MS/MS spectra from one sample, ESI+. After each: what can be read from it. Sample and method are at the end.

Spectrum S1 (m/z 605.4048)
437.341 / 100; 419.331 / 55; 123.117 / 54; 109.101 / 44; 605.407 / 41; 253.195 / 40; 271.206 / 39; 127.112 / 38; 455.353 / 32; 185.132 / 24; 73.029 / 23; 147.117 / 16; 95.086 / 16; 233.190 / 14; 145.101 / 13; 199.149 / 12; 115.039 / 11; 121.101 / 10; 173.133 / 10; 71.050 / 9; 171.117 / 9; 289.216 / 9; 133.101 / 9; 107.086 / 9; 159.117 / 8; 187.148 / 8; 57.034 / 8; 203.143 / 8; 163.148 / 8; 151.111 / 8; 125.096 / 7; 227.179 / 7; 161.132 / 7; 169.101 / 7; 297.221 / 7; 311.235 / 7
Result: Fragment formulas: 437.341 C30H45O2+, 271.206 C19H27O+, 253.195 C19H25+, 109.101 C8H13+. Ion C35H57O8+, likely [M+H]+ of C35H56O8; structure open. Estimated probability 0.72. Retention time: 332 s.

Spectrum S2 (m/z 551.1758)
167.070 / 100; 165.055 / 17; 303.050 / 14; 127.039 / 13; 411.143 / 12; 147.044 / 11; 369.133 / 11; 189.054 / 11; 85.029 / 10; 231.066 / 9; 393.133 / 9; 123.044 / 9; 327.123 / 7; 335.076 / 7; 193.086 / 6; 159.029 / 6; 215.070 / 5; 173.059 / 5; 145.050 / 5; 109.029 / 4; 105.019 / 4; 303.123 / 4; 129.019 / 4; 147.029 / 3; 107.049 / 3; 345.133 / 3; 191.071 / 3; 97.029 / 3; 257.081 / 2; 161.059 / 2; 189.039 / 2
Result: Assigned ions: 303.050 C15H11O7+, 167.070 C9H11O3+, 165.055 C9H9O3+, 127.039 C6H7O3+. Best ion formula, uncertain: C26H31O13+. Estimated probability 0.87. Retention time: 330 s.

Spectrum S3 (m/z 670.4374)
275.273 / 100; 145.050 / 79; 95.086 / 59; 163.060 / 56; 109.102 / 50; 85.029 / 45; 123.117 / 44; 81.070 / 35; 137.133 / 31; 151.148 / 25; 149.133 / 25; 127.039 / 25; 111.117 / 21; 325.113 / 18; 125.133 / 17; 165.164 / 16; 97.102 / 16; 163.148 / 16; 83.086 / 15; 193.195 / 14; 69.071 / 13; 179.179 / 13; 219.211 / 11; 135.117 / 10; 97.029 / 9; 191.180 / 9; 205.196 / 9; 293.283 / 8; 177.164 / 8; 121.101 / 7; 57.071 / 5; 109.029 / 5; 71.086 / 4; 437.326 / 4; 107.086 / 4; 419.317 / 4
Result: Peaks explained: 275.273 C20H35+, 163.060 C6H11O5+, 145.050 C6H9O4+, 109.102 C8H13+, 95.086 C7H11+, 85.029 C4H5O2+. Ion C32H64NO13+, likely [M+NH4]+ of C32H60O13; structure open. Estimated probability 0.96. Retention time: 331 s.

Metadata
Sample origin: Astragalus canadensis
Mass spectrometer: Orbitrap Fusion
Study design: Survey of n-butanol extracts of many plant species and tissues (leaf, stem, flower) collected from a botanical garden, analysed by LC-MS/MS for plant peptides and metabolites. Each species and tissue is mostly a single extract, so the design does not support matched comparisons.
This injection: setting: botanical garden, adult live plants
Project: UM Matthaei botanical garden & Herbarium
